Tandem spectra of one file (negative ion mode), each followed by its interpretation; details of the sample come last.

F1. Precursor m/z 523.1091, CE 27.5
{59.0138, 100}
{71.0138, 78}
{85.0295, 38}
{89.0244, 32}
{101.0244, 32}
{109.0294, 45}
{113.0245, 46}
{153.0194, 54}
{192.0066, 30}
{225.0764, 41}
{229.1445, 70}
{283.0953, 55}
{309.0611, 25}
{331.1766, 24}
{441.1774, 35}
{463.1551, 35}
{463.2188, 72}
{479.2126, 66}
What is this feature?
The ion is C23H23O14-.
Annotated peaks: 309.0611 C14H13O8-; 225.0764 C11H13O5-; 153.0194 C7H5O4-; 113.0245 C5H5O3-; 109.0294 C6H5O2-; 101.0244 C4H5O3-; 89.0244 C3H5O3-; 85.0295 C4H5O2-; 71.0138 C3H3O2-; 59.0138 C2H3O2-

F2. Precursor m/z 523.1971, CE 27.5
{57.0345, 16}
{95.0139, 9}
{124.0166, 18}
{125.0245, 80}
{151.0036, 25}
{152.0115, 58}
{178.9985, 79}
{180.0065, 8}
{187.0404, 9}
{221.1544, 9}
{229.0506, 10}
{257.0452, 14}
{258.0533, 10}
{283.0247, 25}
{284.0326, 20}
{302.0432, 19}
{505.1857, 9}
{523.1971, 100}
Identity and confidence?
Ion formula probably C29H31O9-.
Annotated peaks: 523.1971 C29H31O9- (precursor); 505.1857 C29H29O8- (loss of H2O); 302.0432 C15H10O7-•; 284.0326 C15H8O6-•; 258.0533 C14H10O5-•; 257.0452 C14H9O5-; 229.0506 C13H9O4-; 221.1544 C14H21O2-; 187.0404 C11H7O3-; 152.0115 C7H4O4-•; 125.0245 C6H5O3-; 124.0166 C6H4O3-•; 95.0139 C5H3O2-; 57.0345 C3H5O-

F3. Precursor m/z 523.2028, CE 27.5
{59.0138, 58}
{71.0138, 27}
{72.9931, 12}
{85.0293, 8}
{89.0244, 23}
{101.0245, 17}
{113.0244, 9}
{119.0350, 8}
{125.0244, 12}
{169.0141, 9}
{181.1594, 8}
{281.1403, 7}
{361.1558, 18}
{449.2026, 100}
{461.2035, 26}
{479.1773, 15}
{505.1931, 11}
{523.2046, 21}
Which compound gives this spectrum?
Likely formula C22H36O14 ([M-H]-, ion C22H35O14-).
Annotated peaks: 523.2046 C22H35O14- (precursor); 505.1931 C22H33O13- (loss of H2O); 479.1773 C20H31O13- (loss of C2H4O); 461.2035 C21H33O11- (loss of CH2O3); 449.2026 C20H33O11- (loss of C2H2O3); 281.1403 C15H21O5-; 181.1594 C12H21O-; 169.0141 C7H5O5-; 125.0244 C6H5O3-; 119.0350 C4H7O4-; 113.0244 C5H5O3-; 101.0245 C4H5O3-; 89.0244 C3H5O3-; 85.0293 C4H5O2-; 72.9931 C2HO3-; 71.0138 C3H3O2-; 59.0138 C2H3O2-

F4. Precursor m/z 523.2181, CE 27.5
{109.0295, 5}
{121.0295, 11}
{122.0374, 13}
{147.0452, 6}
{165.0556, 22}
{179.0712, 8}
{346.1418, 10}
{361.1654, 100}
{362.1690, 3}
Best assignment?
Likely formula C26H36O11 ([M-H]-, ion C26H35O11-).
Candidates for C26H36O11 [M-H]-, with the chance of each: COc1cc(CC(CO)C(CO)Cc2ccc(OC3OC(CO)C(O)C(O)C3O)c(OC)c2)ccc1O (0.24); Secoisolariciresinol monoglucoside, COc1cc(CC(CO)C(COC2OC(CO)C(O)C(O)C2O)Cc2ccc(O)c(OC)c2)ccc1O (0.05); something else (0.71)
Annotated peaks: 361.1654 C20H25O6- (loss of C6H10O5); 346.1418 C19H22O6-•; 179.0712 C10H11O3-; 165.0556 C9H9O3-; 147.0452 C9H7O2-; 122.0374 C7H6O2-•; 121.0295 C7H5O2-; 109.0295 C6H5O2-

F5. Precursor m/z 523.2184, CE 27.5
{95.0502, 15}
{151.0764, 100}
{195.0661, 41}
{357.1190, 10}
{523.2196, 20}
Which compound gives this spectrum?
Likely formula C26H36O11 ([M-H]-, ion C26H35O11-).
Annotated peaks: 523.2196 C26H35O11- (precursor); 357.1190 C16H21O9- (loss of C10H14O2); 195.0661 C10H11O4-; 151.0764 C9H11O2-; 95.0502 C6H7O-

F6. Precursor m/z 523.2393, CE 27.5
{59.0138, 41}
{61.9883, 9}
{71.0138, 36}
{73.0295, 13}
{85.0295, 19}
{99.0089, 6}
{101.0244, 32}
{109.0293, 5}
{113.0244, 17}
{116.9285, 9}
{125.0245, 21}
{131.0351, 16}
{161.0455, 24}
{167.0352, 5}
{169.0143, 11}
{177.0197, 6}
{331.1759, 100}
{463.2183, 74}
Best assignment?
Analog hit: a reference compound | CC1(C)C2CC(OC3OC(COC4OCC(O)(CO)C4O)C(O)C(O)C3O)C1(C)CC2O | [M+HCOO]- | delta +14.0157 | +CH2. That gives C22H38O11 ([M+HCOO]-). Reads as one more CH2 (methylated form or homolog). The scaffold is a hypothesis.
Annotated peaks: 463.2183 C21H35O11- (loss of C2H4O2); 331.1759 C16H27O7- (loss of C7H12O6); 161.0455 C6H9O5-; 131.0351 C5H7O4-; 125.0245 C6H5O3-; 113.0244 C5H5O3-; 109.0293 C6H5O2-; 101.0244 C4H5O3-; 99.0089 C4H3O3-; 85.0295 C4H5O2-; 73.0295 C3H5O2-; 71.0138 C3H3O2-; 59.0138 C2H3O2-

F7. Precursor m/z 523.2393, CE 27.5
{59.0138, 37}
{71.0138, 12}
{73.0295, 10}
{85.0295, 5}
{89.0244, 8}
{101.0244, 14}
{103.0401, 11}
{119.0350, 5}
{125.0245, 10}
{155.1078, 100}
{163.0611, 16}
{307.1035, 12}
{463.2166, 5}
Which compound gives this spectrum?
The ion is C23H39O13-.
Annotated peaks: 307.1035 C12H19O9-; 163.0611 C6H11O5-; 155.1078 C9H15O2-; 125.0245 C6H5O3-; 119.0350 C4H7O4-; 103.0401 C4H7O3-; 101.0244 C4H5O3-; 89.0244 C3H5O3-; 85.0295 C4H5O2-; 73.0295 C3H5O2-; 71.0138 C3H3O2-; 59.0138 C2H3O2-

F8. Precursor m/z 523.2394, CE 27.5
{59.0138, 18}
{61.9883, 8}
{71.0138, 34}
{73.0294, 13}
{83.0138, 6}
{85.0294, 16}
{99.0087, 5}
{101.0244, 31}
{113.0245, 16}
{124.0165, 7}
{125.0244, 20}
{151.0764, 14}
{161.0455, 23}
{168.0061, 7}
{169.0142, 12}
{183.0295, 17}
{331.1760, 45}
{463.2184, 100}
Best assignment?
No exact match. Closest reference: a known compound, CC1(C)C2CC(OC3OC(COC4OCC(O)(CO)C4O)C(O)C(O)C3O)C1(C)CC2O ([M+HCOO]- 509.2240), shifted by +14.0157 (+CH2). So [M+HCOO]- of C22H38O11. Suggests one more CH2 (methylated form or homolog). The scaffold is a hypothesis.
Annotated peaks: 463.2184 C21H35O11- (loss of C2H4O2); 331.1760 C16H27O7- (loss of C7H12O6); 161.0455 C6H9O5-; 125.0244 C6H5O3-; 113.0245 C5H5O3-; 101.0244 C4H5O3-; 99.0087 C4H3O3-; 85.0294 C4H5O2-; 83.0138 C4H3O2-; 73.0294 C3H5O2-; 71.0138 C3H3O2-; 59.0138 C2H3O2-

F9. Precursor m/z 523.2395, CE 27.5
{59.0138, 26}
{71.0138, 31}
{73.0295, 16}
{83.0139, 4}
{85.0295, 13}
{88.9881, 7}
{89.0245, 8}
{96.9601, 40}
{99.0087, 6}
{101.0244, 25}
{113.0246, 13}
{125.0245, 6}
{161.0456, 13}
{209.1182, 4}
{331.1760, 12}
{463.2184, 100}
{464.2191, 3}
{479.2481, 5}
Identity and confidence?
Likely formula C21H36O11 ([M+CH3COO]-, ion C23H39O13-).
Annotated peaks: 463.2184 C21H35O11- (loss of C2H4O2); 331.1760 C16H27O7- (loss of C7H12O6); 161.0456 C6H9O5-; 125.0245 C6H5O3-; 113.0246 C5H5O3-; 101.0244 C4H5O3-; 99.0087 C4H3O3-; 89.0245 C3H5O3-; 88.9881 C2HO4-; 85.0295 C4H5O2-; 83.0139 C4H3O2-; 73.0295 C3H5O2-; 71.0138 C3H3O2-; 59.0138 C2H3O2-

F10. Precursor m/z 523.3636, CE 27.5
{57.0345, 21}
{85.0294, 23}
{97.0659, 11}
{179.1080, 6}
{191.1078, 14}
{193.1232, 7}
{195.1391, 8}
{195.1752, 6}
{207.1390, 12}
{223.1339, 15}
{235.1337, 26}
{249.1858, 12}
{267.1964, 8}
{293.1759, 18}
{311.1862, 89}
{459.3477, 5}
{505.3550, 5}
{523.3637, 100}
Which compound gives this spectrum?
Likely formula C30H52O7 ([M-H]-, ion C30H51O7-).
Annotated peaks: 523.3637 C30H51O7- (precursor); 505.3550 C30H49O6- (loss of H2O); 459.3477 C29H47O4- (loss of CH2O2 + H2O); 311.1862 C17H27O5-; 293.1759 C17H25O4-; 267.1964 C16H27O3-; 249.1858 C16H25O2-; 235.1337 C14H19O3-; 223.1339 C13H19O3-; 207.1390 C13H19O2-; 195.1752 C13H23O-; 195.1391 C12H19O2-; 193.1232 C12H17O2-; 191.1078 C12H15O2-; 179.1080 C11H15O2-; 97.0659 C6H9O-; 85.0294 C4H5O2-; 57.0345 C3H5O-

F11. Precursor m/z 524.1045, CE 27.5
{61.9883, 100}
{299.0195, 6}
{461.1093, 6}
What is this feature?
Level 4: C22H22NO14-.

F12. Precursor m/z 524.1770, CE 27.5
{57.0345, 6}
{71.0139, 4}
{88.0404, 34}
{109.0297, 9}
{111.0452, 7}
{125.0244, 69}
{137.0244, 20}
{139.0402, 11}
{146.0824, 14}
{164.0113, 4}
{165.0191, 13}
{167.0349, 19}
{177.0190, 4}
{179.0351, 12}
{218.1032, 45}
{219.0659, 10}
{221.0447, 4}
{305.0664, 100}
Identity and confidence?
Formula only (level 4): C24H31NO12, [M-H]-.
Annotated peaks: 305.0664 C15H13O7-; 221.0447 C11H9O5-; 219.0659 C12H11O4-; 218.1032 C9H16NO5-; 179.0351 C9H7O4-; 177.0190 C9H5O4-; 167.0349 C8H7O4-; 165.0191 C8H5O4-; 146.0824 C6H12NO3-; 139.0402 C7H7O3-; 137.0244 C7H5O3-; 125.0244 C6H5O3-; 111.0452 C6H7O2-; 109.0297 C6H5O2-; 88.0404 C3H6NO2-; 71.0139 C3H3O2-; 57.0345 C3H5O-

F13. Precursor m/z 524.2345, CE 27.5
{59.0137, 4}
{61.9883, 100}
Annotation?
Level 4: C22H38NO13-.
Annotated peaks: 59.0137 C2H3O2-

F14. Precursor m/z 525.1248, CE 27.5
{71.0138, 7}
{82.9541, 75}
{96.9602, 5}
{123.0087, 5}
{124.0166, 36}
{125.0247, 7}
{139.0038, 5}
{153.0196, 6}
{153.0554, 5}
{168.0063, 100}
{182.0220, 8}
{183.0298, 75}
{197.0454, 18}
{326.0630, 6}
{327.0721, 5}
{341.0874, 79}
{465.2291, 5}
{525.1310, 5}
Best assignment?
The ion is C23H25O14-.
Annotated peaks: 525.1310 C23H25O14- (precursor); 341.0874 C15H17O9- (loss of C8H8O5); 327.0721 C14H15O9- (loss of C9H10O5); 197.0454 C9H9O5-; 183.0298 C8H7O5-; 168.0063 C7H4O5-•; 153.0554 C8H9O3-; 153.0196 C7H5O4-; 125.0247 C6H5O3-; 124.0166 C6H4O3-•; 71.0138 C3H3O2-

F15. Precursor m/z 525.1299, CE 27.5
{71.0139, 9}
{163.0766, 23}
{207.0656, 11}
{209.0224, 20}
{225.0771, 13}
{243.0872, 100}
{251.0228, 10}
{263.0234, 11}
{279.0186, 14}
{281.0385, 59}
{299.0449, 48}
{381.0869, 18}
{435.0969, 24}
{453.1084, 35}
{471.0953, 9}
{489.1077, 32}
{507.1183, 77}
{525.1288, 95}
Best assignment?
Level 4: C19H20F2N8O8 | [M-H]-.
Annotated peaks: 525.1288 C19H19F2N8O8- (precursor); 507.1183 C19H17F2N8O7- (loss of H2O); 489.1077 C19H15F2N8O6- (loss of 2 H2O); 279.0186 C7H5F2N4O6-; 263.0234 C7H5F2N4O5-; 243.0872 C11H15O6-; 163.0766 C10H11O2-; 71.0139 C3H3O2-

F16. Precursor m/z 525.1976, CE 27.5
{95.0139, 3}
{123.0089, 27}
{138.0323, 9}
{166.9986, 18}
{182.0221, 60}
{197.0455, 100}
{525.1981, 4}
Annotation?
Likely formula C25H34O12 ([M-H]-, ion C25H33O12-).
Candidates for C25H34O12 [M-H]-, with the chance of each: Eucalmaidin C, COc1cc(C(=O)O)cc(OC)c1OC1OC(COC(=O)C2=CCC(C(C)(C)O)CC2)C(O)C(O)C1O (0.11); something else (0.89)
Annotated peaks: 525.1981 C25H33O12- (precursor); 197.0455 C9H9O5-; 182.0221 C8H6O5-•

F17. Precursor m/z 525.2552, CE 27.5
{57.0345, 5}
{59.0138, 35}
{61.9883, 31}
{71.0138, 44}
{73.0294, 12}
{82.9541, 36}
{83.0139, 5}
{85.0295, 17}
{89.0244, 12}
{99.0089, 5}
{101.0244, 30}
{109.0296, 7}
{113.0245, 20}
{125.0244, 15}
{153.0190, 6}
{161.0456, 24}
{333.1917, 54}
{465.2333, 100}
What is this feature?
The ion is C23H41O13-.
Annotated peaks: 465.2333 C21H37O11- (loss of C2H4O2); 333.1917 C16H29O7- (loss of C7H12O6); 161.0456 C6H9O5-; 153.0190 C7H5O4-; 125.0244 C6H5O3-; 113.0245 C5H5O3-; 109.0296 C6H5O2-; 101.0244 C4H5O3-; 99.0089 C4H3O3-; 89.0244 C3H5O3-; 85.0295 C4H5O2-; 83.0139 C4H3O2-; 73.0294 C3H5O2-; 71.0138 C3H3O2-; 59.0138 C2H3O2-; 57.0345 C3H5O-

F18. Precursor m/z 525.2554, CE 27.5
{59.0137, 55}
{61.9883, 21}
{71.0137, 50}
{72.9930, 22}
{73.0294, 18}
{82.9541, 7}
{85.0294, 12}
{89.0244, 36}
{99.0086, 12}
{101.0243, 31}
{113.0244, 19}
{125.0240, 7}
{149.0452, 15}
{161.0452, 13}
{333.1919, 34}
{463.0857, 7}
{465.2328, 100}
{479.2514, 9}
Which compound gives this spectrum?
The ion is C23H41O13-.
Annotated peaks: 479.2514 C22H39O11- (loss of CH2O2); 465.2328 C21H37O11- (loss of C2H4O2); 333.1919 C16H29O7- (loss of C7H12O6); 161.0452 C6H9O5-; 149.0452 C5H9O5-; 125.0240 C6H5O3-; 113.0244 C5H5O3-; 101.0243 C4H5O3-; 99.0086 C4H3O3-; 89.0244 C3H5O3-; 85.0294 C4H5O2-; 73.0294 C3H5O2-; 72.9930 C2HO3-; 71.0137 C3H3O2-; 59.0137 C2H3O2-

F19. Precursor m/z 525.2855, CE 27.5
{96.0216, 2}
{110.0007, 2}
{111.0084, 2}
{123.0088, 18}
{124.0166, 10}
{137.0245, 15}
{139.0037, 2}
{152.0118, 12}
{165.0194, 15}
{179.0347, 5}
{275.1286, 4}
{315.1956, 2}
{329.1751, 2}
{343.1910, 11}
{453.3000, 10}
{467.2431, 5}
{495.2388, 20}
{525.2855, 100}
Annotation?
Likely formula C31H42O7 ([M-H]-, ion C31H41O7-).
Annotated peaks: 525.2855 C31H41O7- (precursor); 495.2388 C29H35O7- (loss of C2H6); 467.2431 C28H35O6- (loss of C3H6O); 453.3000 C29H41O4- (loss of C2O3); 343.1910 C21H27O4- (loss of C10H14O3); 329.1751 C20H25O4- (loss of C11H16O3); 275.1286 C16H19O4-; 179.0347 C9H7O4-; 165.0194 C8H5O4-; 152.0118 C7H4O4-•; 137.0245 C7H5O3-; 124.0166 C6H4O3-•; 111.0084 C5H3O3-; 96.0216 C5H4O2-•

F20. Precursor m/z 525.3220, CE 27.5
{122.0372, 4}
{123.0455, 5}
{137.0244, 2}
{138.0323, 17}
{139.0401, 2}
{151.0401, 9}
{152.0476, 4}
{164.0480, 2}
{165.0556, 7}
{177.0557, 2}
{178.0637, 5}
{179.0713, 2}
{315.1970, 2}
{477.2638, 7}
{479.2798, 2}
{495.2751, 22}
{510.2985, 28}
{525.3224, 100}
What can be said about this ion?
Likely formula C32H46O6 ([M-H]-, ion C32H45O6-).
Annotated peaks: 525.3224 C32H45O6- (precursor); 510.2985 C31H42O6-•; 495.2751 C30H39O6- (loss of C2H6); 479.2798 C30H39O5- (loss of C2H6O); 477.2638 C30H37O5- (loss of C2H8O); 315.1970 C20H27O3-; 179.0713 C10H11O3-; 178.0637 C10H10O3-•; 177.0557 C10H9O3-; 165.0556 C9H9O3-; 152.0476 C8H8O3-•; 151.0401 C8H7O3-; 139.0401 C7H7O3-; 138.0323 C7H6O3-•; 137.0244 C7H5O3-; 123.0455 C7H7O2-; 122.0372 C7H6O2-•

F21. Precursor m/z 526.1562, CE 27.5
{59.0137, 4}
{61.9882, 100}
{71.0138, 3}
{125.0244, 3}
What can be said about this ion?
Level 4: C23H28NO13-.

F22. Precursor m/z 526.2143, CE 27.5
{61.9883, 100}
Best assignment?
Formula only (level 4): ion C21H36NO14-; adduct uncertain.

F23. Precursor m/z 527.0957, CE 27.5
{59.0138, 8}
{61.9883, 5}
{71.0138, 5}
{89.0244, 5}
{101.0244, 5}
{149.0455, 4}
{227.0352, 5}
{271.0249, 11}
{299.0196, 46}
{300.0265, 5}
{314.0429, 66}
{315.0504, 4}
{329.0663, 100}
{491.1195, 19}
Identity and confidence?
Likely formula C23H24O12 ([M+Cl]-, ion C23H24ClO12-).
Annotated peaks: 491.1195 C23H23O12- (loss of HCl); 329.0663 C17H13O7- (loss of C6H11ClO5); 314.0429 C16H10O7-•; 227.0352 C13H7O4-; 101.0244 C4H5O3-; 89.0244 C3H5O3-; 71.0138 C3H3O2-; 59.0138 C2H3O2-

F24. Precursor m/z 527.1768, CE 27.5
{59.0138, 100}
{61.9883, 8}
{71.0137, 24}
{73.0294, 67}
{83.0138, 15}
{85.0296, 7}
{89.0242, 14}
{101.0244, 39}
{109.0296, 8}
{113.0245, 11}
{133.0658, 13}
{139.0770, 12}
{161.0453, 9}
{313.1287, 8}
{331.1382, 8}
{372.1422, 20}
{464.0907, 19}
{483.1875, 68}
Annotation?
Likely formula C24H32O13 ([M-H]-, ion C24H31O13-).
Annotated peaks: 483.1875 C23H31O11- (loss of CO2); 372.1422 C17H24O9-•; 313.1287 C15H21O7-; 161.0453 C6H9O5-; 139.0770 C8H11O2-; 133.0658 C9H9O-; 113.0245 C5H5O3-; 109.0296 C6H5O2-; 101.0244 C4H5O3-; 89.0242 C3H5O3-; 85.0296 C4H5O2-; 83.0138 C4H3O2-; 73.0294 C3H5O2-; 71.0137 C3H3O2-; 59.0138 C2H3O2-

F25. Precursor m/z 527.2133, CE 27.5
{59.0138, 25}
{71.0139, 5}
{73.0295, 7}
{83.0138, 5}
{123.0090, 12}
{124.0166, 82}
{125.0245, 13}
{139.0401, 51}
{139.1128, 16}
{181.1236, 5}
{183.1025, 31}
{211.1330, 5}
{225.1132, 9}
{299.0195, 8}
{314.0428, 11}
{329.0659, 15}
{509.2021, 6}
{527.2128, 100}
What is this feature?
Likely formula C25H36O12 ([M-H]-, ion C25H35O12-).
Annotated peaks: 527.2128 C25H35O12- (precursor); 509.2021 C25H33O11- (loss of H2O); 225.1132 C12H17O4-; 183.1025 C10H15O3-; 181.1236 C11H17O2-; 139.1128 C9H15O-; 139.0401 C7H7O3-; 125.0245 C6H5O3-; 124.0166 C6H4O3-•; 83.0138 C4H3O2-; 73.0295 C3H5O2-; 71.0139 C3H3O2-; 59.0138 C2H3O2-

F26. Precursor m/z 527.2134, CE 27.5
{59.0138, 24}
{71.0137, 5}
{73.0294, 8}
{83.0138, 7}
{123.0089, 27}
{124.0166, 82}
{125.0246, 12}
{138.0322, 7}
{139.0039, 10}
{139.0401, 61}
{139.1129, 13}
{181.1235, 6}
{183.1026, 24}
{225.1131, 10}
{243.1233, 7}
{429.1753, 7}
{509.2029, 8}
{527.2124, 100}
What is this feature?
Likely formula C25H36O12 ([M-H]-, ion C25H35O12-).
Annotated peaks: 527.2124 C25H35O12- (precursor); 509.2029 C25H33O11- (loss of H2O); 243.1233 C12H19O5-; 225.1131 C12H17O4-; 183.1026 C10H15O3-; 181.1235 C11H17O2-; 139.1129 C9H15O-; 139.0401 C7H7O3-; 125.0246 C6H5O3-; 124.0166 C6H4O3-•; 83.0138 C4H3O2-; 73.0294 C3H5O2-; 71.0137 C3H3O2-; 59.0138 C2H3O2-

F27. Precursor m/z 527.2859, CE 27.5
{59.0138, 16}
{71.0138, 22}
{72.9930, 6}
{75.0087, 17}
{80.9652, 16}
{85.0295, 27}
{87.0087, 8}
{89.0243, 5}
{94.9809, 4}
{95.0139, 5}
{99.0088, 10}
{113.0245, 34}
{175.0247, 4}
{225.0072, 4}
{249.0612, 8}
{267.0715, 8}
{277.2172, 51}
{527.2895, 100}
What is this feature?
The ion is C27H43O10-.
Annotated peaks: 527.2895 C27H43O10- (precursor); 277.2172 C18H29O2-; 267.0715 C9H15O9-; 249.0612 C9H13O8-; 175.0247 C6H7O6-; 113.0245 C5H5O3-; 99.0088 C4H3O3-; 95.0139 C5H3O2-; 89.0243 C3H5O3-; 87.0087 C3H3O3-; 85.0295 C4H5O2-; 75.0087 C2H3O3-; 72.9930 C2HO3-; 71.0138 C3H3O2-; 59.0138 C2H3O2-

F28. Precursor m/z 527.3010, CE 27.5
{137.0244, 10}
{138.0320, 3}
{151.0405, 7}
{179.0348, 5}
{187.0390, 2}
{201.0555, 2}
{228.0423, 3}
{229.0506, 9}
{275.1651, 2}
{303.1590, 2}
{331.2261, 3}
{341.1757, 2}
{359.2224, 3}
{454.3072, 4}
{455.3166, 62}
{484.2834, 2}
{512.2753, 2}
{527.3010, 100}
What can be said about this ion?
Likely formula C31H44O7 ([M-H]-, ion C31H43O7-).
Annotated peaks: 527.3010 C31H43O7- (precursor); 455.3166 C29H43O4- (loss of C2O3); 359.2224 C22H31O4- (loss of C9H12O3); 229.0506 C13H9O4-; 179.0348 C9H7O4-; 151.0405 C8H7O3-; 137.0244 C7H5O3-

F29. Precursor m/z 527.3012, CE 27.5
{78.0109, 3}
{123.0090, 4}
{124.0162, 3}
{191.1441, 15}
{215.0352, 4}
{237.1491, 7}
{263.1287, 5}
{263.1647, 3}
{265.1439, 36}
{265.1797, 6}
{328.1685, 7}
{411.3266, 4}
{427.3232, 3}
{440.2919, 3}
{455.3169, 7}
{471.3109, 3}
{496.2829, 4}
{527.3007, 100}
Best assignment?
Likely formula C31H44O7 ([M-H]-, ion C31H43O7-).
Annotated peaks: 527.3007 C31H43O7- (precursor); 496.2829 C30H40O6-•; 471.3109 C29H43O5- (loss of C2O2); 455.3169 C29H43O4- (loss of C2O3); 427.3232 C28H43O3- (loss of C3O4); 411.3266 C28H43O2- (loss of C3O5); 328.1685 C20H24O4-•; 265.1439 C15H21O4-; 263.1647 C16H23O3-; 263.1287 C15H19O4-; 237.1491 C14H21O3-; 215.0352 C12H7O4-; 191.1441 C13H19O-

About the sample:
Study organism: Ardisia japonica
MS platform: Q Exactive
Title: Reference metabolome of Ardisia japonica, several tissues, redundant spectra removed
